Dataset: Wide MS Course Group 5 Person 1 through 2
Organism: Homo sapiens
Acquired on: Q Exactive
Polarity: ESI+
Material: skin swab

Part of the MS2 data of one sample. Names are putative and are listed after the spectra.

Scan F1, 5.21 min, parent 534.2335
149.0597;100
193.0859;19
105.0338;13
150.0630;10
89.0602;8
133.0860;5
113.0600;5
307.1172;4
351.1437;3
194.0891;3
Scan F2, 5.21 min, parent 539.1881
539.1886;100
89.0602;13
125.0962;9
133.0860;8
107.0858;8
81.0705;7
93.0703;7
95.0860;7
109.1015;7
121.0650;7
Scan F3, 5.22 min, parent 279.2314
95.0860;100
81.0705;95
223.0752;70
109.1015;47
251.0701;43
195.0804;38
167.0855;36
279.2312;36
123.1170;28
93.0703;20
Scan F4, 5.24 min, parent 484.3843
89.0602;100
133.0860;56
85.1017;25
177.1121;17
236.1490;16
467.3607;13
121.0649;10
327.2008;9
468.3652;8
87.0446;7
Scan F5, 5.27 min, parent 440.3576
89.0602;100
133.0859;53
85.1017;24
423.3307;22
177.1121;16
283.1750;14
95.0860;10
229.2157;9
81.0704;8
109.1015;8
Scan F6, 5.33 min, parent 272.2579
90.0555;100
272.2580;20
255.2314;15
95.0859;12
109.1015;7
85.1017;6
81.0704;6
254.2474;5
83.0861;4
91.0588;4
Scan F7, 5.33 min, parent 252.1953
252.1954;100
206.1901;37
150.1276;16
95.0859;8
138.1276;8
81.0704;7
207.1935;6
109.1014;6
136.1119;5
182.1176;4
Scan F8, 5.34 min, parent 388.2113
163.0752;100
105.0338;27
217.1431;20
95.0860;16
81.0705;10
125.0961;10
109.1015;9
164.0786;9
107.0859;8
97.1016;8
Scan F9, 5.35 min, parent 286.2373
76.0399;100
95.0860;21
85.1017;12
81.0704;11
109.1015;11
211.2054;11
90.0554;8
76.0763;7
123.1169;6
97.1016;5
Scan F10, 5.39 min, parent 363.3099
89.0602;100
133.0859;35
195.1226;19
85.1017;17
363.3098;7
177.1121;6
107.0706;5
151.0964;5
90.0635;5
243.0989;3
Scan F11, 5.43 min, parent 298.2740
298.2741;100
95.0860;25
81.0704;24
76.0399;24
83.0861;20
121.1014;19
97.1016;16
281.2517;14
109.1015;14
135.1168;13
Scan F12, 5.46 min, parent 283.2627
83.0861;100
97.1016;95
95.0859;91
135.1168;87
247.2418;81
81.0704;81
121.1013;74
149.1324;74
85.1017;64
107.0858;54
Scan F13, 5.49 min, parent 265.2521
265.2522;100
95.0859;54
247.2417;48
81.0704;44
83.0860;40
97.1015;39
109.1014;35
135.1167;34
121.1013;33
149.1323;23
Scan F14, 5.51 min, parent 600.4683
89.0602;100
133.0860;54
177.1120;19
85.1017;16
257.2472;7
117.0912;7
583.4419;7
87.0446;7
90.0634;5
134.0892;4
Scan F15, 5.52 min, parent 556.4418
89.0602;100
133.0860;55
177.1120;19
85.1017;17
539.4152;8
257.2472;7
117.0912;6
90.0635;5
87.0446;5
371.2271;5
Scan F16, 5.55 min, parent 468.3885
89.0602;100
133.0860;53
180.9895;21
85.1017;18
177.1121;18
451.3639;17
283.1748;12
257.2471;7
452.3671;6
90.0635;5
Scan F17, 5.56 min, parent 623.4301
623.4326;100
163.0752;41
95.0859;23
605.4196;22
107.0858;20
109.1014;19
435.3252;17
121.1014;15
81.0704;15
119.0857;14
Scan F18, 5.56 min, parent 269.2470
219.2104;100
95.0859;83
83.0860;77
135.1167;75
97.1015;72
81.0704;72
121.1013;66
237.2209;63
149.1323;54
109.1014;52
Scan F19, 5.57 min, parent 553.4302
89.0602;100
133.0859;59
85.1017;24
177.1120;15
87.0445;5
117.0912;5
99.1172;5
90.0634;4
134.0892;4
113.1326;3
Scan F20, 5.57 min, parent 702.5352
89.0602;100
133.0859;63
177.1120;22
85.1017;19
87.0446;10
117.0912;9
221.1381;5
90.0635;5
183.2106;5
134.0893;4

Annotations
F1 (534.2335): C27H36NO10+; most likely C27H32O10 as [M+NH4]+. No structure assigned.
Peak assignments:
- 193.0859 C11H13O3+
- 149.0597 C9H9O2+
- 133.0860 C6H13O3+
- 113.0600 C6H9O2+
- 105.0338 C7H5O+
- 89.0602 C4H9O2+
Ranked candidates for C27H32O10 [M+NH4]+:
- O=C(CCCC(=O)OCCOCCOC(=O)c1ccccc1)OCCOCCOC(=O)c1ccccc1 (in silico) 20%
- none of these 80%
F2 (539.1881): C27H32NaO10+; most likely C27H32O10 as [M+Na]+. No structure assigned. Likely class: Benzene and substituted derivatives. This ion alone may not settle the call.
Peak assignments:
- 539.1886 precursor
- 133.0860 C6H13O3+
- 121.0650 C8H9O+
- 109.1015 C8H13+
- 107.0858 C8H11+
- 95.0860 C7H11+
- 93.0703 C7H9+
- 89.0602 C4H9O2+
- 81.0705 C6H9+
F3 (279.2314): Composition C18H31O2+; not identified further. Confidence 1.00.
Peak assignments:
- 279.2312 precursor
- 123.1170 C9H15+
- 109.1015 C8H13+
- 95.0860 C7H11+
- 93.0703 C7H9+
- 81.0705 C6H9+
F4 (484.3843): C24H54NO8+; most likely C24H50O8 as [M+NH4]+. No structure assigned. Likely class: Organooxygen compounds.
Peak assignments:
- 327.2008 C14H31O8+
- 236.1490 C10H22NO5+
- 177.1121 C8H17O4+
- 133.0860 C6H13O3+
- 121.0649 C8H9O+
- 89.0602 C4H9O2+
- 87.0446 C4H7O2+
- 85.1017 C6H13+
Ranked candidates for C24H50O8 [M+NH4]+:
- CCCCCCCCCCOCCOCCOCCOCCOCCOCCOCCO 50%
- none of these 50%
F5 (440.3576): C22H50NO7+; most likely C22H46O7 as [M+NH4]+. No structure assigned. Likely class: Organooxygen compounds. Confidence 0.98.
Peak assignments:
- 423.3307 C22H47O7+
- 283.1750 C12H27O7+
- 229.2157 C14H29O2+
- 177.1121 C8H17O4+
- 133.0859 C6H13O3+
- 109.1015 C8H13+
- 95.0860 C7H11+
- 89.0602 C4H9O2+
- 85.1017 C6H13+
- 81.0704 C6H9+
Ranked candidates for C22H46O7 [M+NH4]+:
- CCCCCCCCCCOCCOCCOCCOCCOCCOCCO 44%
- CC(C)CCCCCCCOCCOCCOCCOCCOCCOCCO 5%
- none of these 51%
F6 (272.2579): Composition C16H34NO2+; not identified further.
Peak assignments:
- 272.2580 precursor
- 255.2314 C16H31O2+
- 254.2474 C16H32NO+
- 109.1015 C8H13+
- 95.0859 C7H11+
- 90.0555 C3H8NO2+
- 85.1017 C6H13+
- 81.0704 C6H9+
F7 (252.1953): Composition C15H26NO2+; not identified further.
Peak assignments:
- 252.1954 precursor
- 206.1901 C14H24N+
- 182.1176 C10H16NO2+
- 150.1276 C10H16N+
- 138.1276 C9H16N+
- 136.1119 C9H14N+
- 109.1014 C8H13+
- 95.0859 C7H11+
- 81.0704 C6H9+
F8 (388.2113): Composition C22H30NO5+; not identified further.
Peak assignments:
- 217.1431 C11H21O4+
- 163.0752 C10H11O2+
- 109.1015 C8H13+
- 107.0859 C8H11+
- 105.0338 C7H5O+
- 97.1016 C7H13+
- 95.0860 C7H11+
- 81.0705 C6H9+
F9 (286.2373): Level 3: C16H31NO3 | [M+H]+ | Gly-C14:0 or isomer | C(CCCCCCC)CCCCCC(=O)NCC(=O)O The spectrum does not place double bonds or branches. Compound class: Carboxylic acids and derivatives.
Peak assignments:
- 211.2054 C14H27O+
- 123.1169 C9H15+
- 109.1015 C8H13+
- 97.1016 C7H13+
- 95.0860 C7H11+
- 85.1017 C6H13+
- 81.0704 C6H9+
- 76.0399 C2H6NO2+
F10 (363.3099): Composition C20H43O5+; not identified further. Likely class: Organooxygen compounds. Confidence 1.00.
Peak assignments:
- 363.3098 precursor
- 195.1226 C8H19O5+
- 151.0964 C6H15O4+
- 107.0706 C4H11O3+
- 85.1017 C6H13+
F11 (298.2740): Composition C18H36NO2+; not identified further. Likely class: Organonitrogen compounds.
Peak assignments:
- 298.2741 precursor
- 135.1168 C10H15+
- 121.1014 C9H13+
- 109.1015 C8H13+
- 97.1016 C7H13+
- 95.0860 C7H11+
- 83.0861 C6H11+
- 81.0704 C6H9+
- 76.0399 C2H6NO2+
F12 (283.2627): Composition C18H35O2+; not identified further.
Peak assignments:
- 247.2418 C18H31+
- 149.1324 C11H17+
- 135.1168 C10H15+
- 121.1013 C9H13+
- 107.0858 C8H11+
- 97.1016 C7H13+
- 95.0859 C7H11+
- 85.1017 C6H13+
- 83.0861 C6H11+
- 81.0704 C6H9+
F13 (265.2521): Composition C18H33O+; not identified further.
Peak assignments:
- 265.2522 precursor
- 247.2417 C18H31+
- 149.1323 C11H17+
- 135.1167 C10H15+
- 121.1013 C9H13+
- 109.1014 C8H13+
- 97.1015 C7H13+
- 95.0859 C7H11+
- 83.0860 C6H11+
- 81.0704 C6H9+
F14 (600.4683): Composition C30H66NO10+; not identified further. Likely class: Organooxygen compounds. Confidence 1.00.
Peak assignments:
- 583.4419 C30H63O10+
- 257.2472 C16H33O2+
- 177.1120 C8H17O4+
- 133.0860 C6H13O3+
- 117.0912 C6H13O2+
- 89.0602 C4H9O2+
- 87.0446 C4H7O2+
- 85.1017 C6H13+
F15 (556.4418): Composition C28H62NO9+; not identified further. Likely class: Organooxygen compounds.
Peak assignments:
- 539.4152 C28H59O9+
- 371.2271 C16H35O9+
- 257.2472 C16H33O2+
- 177.1120 C8H17O4+
- 133.0860 C6H13O3+
- 117.0912 C6H13O2+
- 89.0602 C4H9O2+
- 87.0446 C4H7O2+
- 85.1017 C6H13+
F16 (468.3885): C24H54NO7+; most likely C24H50O7 as [M+NH4]+. No structure assigned. Likely class: Organooxygen compounds. Confidence 0.94.
Peak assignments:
- 451.3639 C24H51O7+
- 283.1748 C12H27O7+
- 257.2471 C16H33O2+
- 85.1017 C6H13+
Ranked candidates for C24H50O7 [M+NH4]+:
- Hexaethylene glycol monododecyl ether, CCCCCCCCCCCCOCCOCCOCCOCCOCCOCCO 44%
- none of these 56%
F17 (623.4301): Composition C39H59O6+; not identified further.
Peak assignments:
- 623.4326 precursor
- 605.4196 C39H57O5+
- 435.3252 C30H43O2+
- 163.0752 C10H11O2+
- 121.1014 C9H13+
- 119.0857 C9H11+
- 109.1014 C8H13+
- 107.0858 C8H11+
- 95.0859 C7H11+
- 81.0704 C6H9+
F18 (269.2470): Composition C17H33O2+; not identified further. Likely class: Fatty Acyls.
Peak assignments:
- 237.2209 C16H29O+
- 219.2104 C16H27+
- 135.1167 C10H15+
- 121.1013 C9H13+
- 109.1014 C8H13+
- 97.1015 C7H13+
- 95.0859 C7H11+
- 83.0860 C6H11+
- 81.0704 C6H9+
Ranked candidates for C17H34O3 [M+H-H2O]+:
- methyl 7-hydroxyhexadecanoate, CCCCCCCCCC(O)CCCCCC(=O)OC 7%
- methyl 10-hydroxyhexadecanoate, CCCCCCC(O)CCCCCCCCC(=O)OC 7%
- methyl 8-hydroxyhexadecanoate, CCCCCCCCC(O)CCCCCCC(=O)OC 6%
- methyl 6-hydroxyhexadecanoate, CCCCCCCCCCC(O)CCCCC(=O)OC 5%
- methyl 9-hydroxyhexadecanoate, CCCCCCCC(O)CCCCCCCC(=O)OC 3%
- none of these 72%
F19 (553.4302): Composition C29H61O9+; not identified further. Confidence 0.98.
Peak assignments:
- 177.1120 C8H17O4+
- 133.0859 C6H13O3+
- 117.0912 C6H13O2+
- 99.1172 C7H15+
- 89.0602 C4H9O2+
- 87.0445 C4H7O2+
- 85.1017 C6H13+
F20 (702.5352): C35H76NO12+; most likely C35H72O12 as [M+NH4]+. No structure assigned. Likely class: Organooxygen compounds. Confidence 0.92.
Peak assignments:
- 221.1381 C10H21O5+
- 183.2106 C13H27+
- 177.1120 C8H17O4+
- 133.0859 C6H13O3+
- 117.0912 C6H13O2+
- 89.0602 C4H9O2+
- 87.0446 C4H7O2+
- 85.1017 C6H13+
Ranked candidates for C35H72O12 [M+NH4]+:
- CCCCCCCCCCCCCOCCOCCOCCOCCOCCOCCOCCOCCOCCOCCOCCO 30%
- CC(C)CCCCCCCCCCOCCOCCOCCOCCOCCOCCOCCOCCOCCOCCOCCO 8%
- none of these 62%
